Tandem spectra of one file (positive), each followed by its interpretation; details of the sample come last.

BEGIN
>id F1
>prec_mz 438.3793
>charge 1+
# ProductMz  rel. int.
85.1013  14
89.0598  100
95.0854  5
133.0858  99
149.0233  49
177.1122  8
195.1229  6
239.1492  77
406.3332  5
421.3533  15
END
C23H52NO6+; most likely C23H48O6 as [M+NH4]+. No structure assigned. Likely class: Organooxygen compounds. tR 661 s.
Assigned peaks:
85.1013 = C6H13+
95.0854 = C7H11+
195.1229 = C8H19O5+
239.1492 = C10H23O6+
421.3533 = C23H49O6+
Structure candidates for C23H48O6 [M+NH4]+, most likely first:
2-[2-[2-[2-(2-tridecoxyethoxy)ethoxy]ethoxy]ethoxy]ethanol, CCCCCCCCCCCCCOCCOCCOCCOCCOCCO (27%)
other (73%)

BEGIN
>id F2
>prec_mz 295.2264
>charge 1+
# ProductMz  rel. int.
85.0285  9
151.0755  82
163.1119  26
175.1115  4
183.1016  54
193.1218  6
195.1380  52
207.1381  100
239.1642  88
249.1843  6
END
Ion formula C18H31O3+; adduct and structure open. tR 663 s.
Assigned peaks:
85.0285 = C4H5O2+
151.0755 = C9H11O2+
163.1119 = C11H15O+
183.1016 = C10H15O3+
193.1218 = C12H17O2+
195.1380 = C12H19O2+
207.1381 = C13H19O2+
239.1642 = C14H23O3+
249.1843 = C16H25O2+

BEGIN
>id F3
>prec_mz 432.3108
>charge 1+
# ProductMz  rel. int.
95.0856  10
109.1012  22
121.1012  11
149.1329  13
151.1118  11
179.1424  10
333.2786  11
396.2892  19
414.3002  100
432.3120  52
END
Ion formula C26H42NO4+; adduct and structure open. tR 671 s.
Assigned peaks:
95.0856 = C7H11+
109.1012 = C8H13+
121.1012 = C9H13+
149.1329 = C11H17+
151.1118 = C10H15O+
179.1424 = C12H19O+
333.2786 = C22H37O2+
396.2892 = C26H38NO2+
414.3002 = C26H40NO3+
432.3120 = C26H42NO4+ (precursor)

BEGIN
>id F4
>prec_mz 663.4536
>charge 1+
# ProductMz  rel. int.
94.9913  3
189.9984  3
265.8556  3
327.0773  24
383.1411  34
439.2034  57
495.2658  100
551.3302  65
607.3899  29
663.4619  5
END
Neutral formula C42H63O4P ([M+H]+); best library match Tris(2,4-di-tert-butylphenyl)phosphate, SMILES CC(C)(C)c1ccc(OP(=O)(Oc2ccc(C(C)(C)C)cc2C(C)(C)C)Oc2ccc(C(C)(C)C)cc2C(C)(C)C)c(C(C)(C)C)c1. A positional isomer or stereoisomer could give the same spectrum. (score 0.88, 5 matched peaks). tR 672 s.
Assigned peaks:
383.1411 = C22H24O4P+
439.2034 = C26H32O4P+
495.2658 = C30H40O4P+
551.3302 = C34H48O4P+
607.3899 = C38H56O4P+
663.4619 = C42H64O4P+ (precursor)

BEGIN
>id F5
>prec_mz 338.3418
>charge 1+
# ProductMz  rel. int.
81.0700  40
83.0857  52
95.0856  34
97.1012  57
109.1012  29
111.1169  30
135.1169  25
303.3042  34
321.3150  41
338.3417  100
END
Ion formula C22H44NO+; adduct and structure open. tR 688 s.
Assigned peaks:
81.0700 = C6H9+
83.0857 = C6H11+
95.0856 = C7H11+
97.1012 = C7H13+
109.1012 = C8H13+
111.1169 = C8H15+
135.1169 = C10H15+
303.3042 = C22H39+
321.3150 = C22H41O+
338.3417 = C22H44NO+ (precursor)

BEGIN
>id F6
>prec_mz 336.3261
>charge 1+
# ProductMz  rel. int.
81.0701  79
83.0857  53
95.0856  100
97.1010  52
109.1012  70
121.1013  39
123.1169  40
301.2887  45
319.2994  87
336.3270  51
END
Ion formula C22H42NO+; adduct and structure open. tR 710 s.
Assigned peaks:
81.0701 = C6H9+
83.0857 = C6H11+
95.0856 = C7H11+
97.1010 = C7H13+
109.1012 = C8H13+
121.1013 = C9H13+
123.1169 = C9H15+
301.2887 = C22H37+
319.2994 = C22H39O+
336.3270 = C22H42NO+ (precursor)

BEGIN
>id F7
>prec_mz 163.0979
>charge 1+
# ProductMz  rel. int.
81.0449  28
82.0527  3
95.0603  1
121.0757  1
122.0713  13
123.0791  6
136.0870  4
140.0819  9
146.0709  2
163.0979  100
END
Ion formula C8H11N4+; adduct and structure open. tR 763 s.
Assigned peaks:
81.0449 = C4H5N2+
95.0603 = C5H7N2+
122.0713 = C6H8N3+
123.0791 = C6H9N3+•
136.0870 = C7H10N3+
146.0709 = C8H8N3+
163.0979 = C8H11N4+ (precursor)

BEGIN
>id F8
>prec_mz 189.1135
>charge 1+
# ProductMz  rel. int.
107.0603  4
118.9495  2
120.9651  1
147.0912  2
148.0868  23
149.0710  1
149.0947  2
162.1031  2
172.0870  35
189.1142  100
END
Ion formula C10H13N4+; adduct and structure open. tR 768 s.
Assigned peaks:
107.0603 = C6H7N2+
147.0912 = C9H11N2+
148.0868 = C8H10N3+
162.1031 = C9H12N3+
172.0870 = C10H10N3+
189.1142 = C10H13N4+ (precursor)

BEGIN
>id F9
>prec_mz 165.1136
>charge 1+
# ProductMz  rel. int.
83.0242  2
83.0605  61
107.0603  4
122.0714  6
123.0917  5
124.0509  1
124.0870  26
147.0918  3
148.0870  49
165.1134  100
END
Ion formula C8H13N4+; adduct and structure open. tR 769 s.
Assigned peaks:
83.0605 = C4H7N2+
107.0603 = C6H7N2+
122.0714 = C6H8N3+
123.0917 = C7H11N2+
124.0870 = C6H10N3+
148.0870 = C8H10N3+
165.1134 = C8H13N4+ (precursor)

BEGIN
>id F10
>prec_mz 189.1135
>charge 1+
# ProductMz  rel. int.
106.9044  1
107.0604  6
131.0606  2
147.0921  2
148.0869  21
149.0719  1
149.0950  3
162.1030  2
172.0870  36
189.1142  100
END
Ion formula C10H13N4+; adduct and structure open. tR 773 s.
Assigned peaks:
107.0604 = C6H7N2+
131.0606 = C8H7N2+
147.0921 = C9H11N2+
148.0869 = C8H10N3+
162.1030 = C9H12N3+
172.0870 = C10H10N3+
189.1142 = C10H13N4+ (precursor)

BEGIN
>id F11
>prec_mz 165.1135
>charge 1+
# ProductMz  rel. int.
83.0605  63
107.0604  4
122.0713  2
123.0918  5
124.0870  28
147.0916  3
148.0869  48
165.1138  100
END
Ion formula C8H13N4+; adduct and structure open. tR 774 s.
Assigned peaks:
83.0605 = C4H7N2+
107.0604 = C6H7N2+
123.0918 = C7H11N2+
124.0870 = C6H10N3+
148.0869 = C8H10N3+
165.1138 = C8H13N4+ (precursor)

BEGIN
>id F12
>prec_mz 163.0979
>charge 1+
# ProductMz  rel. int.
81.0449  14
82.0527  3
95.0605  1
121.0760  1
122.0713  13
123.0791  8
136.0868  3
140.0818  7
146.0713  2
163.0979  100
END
Ion formula C8H11N4+; adduct and structure open. tR 774 s.
Assigned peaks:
81.0449 = C4H5N2+
95.0605 = C5H7N2+
121.0760 = C7H9N2+
122.0713 = C6H8N3+
123.0791 = C6H9N3+•
136.0868 = C7H10N3+
146.0713 = C8H8N3+
163.0979 = C8H11N4+ (precursor)

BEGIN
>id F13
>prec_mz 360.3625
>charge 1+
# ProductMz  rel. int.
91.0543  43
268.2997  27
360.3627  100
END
Ion formula C25H46N+; adduct and structure open. tR 779 s.
Assigned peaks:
91.0543 = C7H7+
268.2997 = C18H38N+
360.3627 = C25H46N+ (precursor)

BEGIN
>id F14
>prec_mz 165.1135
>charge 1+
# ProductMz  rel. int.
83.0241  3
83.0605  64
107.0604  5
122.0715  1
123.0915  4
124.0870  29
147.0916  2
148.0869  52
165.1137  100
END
Ion formula C8H13N4+; adduct and structure open. tR 779 s.
Assigned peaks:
83.0605 = C4H7N2+
107.0604 = C6H7N2+
123.0915 = C7H11N2+
124.0870 = C6H10N3+
148.0869 = C8H10N3+
165.1137 = C8H13N4+ (precursor)

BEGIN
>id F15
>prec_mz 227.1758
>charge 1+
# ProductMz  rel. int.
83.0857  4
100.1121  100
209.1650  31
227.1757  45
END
Ion formula C12H23N2O2+; adduct and structure open. tR 811 s.
Assigned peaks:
83.0857 = C6H11+
100.1121 = C6H14N+
209.1650 = C12H21N2O+
227.1757 = C12H23N2O2+ (precursor)

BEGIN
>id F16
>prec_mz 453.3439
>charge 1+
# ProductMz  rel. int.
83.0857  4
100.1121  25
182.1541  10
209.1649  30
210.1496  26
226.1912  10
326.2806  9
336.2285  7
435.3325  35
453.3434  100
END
Ion formula C24H45N4O4+; adduct and structure open. tR 814 s.
Assigned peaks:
83.0857 = C6H11+
100.1121 = C6H14N+
182.1541 = C11H20NO+
209.1649 = C12H21N2O+
210.1496 = C12H20NO2+
226.1912 = C12H24N3O+
326.2806 = C18H36N3O2+
336.2285 = C18H30N3O3+
435.3325 = C24H43N4O3+
453.3434 = C24H45N4O4+ (precursor)

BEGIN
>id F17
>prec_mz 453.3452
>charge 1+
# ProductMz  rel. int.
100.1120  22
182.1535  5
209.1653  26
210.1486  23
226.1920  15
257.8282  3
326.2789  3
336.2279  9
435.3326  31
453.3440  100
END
Ion formula C24H45N4O4+; adduct and structure open. tR 815 s.
Assigned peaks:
100.1120 = C6H14N+
182.1535 = C11H20NO+
209.1653 = C12H21N2O+
210.1486 = C12H20NO2+
226.1920 = C12H24N3O+
326.2789 = C18H36N3O2+
336.2279 = C18H30N3O3+
435.3326 = C24H43N4O3+
453.3440 = C24H45N4O4+ (precursor)

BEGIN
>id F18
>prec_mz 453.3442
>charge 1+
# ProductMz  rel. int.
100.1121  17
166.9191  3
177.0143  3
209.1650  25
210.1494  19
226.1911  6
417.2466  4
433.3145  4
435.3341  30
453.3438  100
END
Ion formula C24H45N4O4+; adduct and structure open. tR 816 s.
Assigned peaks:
100.1121 = C6H14N+
209.1650 = C12H21N2O+
210.1494 = C12H20NO2+
226.1911 = C12H24N3O+
435.3341 = C24H43N4O3+
453.3438 = C24H45N4O4+ (precursor)

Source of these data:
Source given for the study: environmental samples
Instrument: Q Exactive
Run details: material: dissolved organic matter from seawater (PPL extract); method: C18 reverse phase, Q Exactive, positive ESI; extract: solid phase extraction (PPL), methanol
Data set: Lab ETNP 2017 and 2018
MassIVE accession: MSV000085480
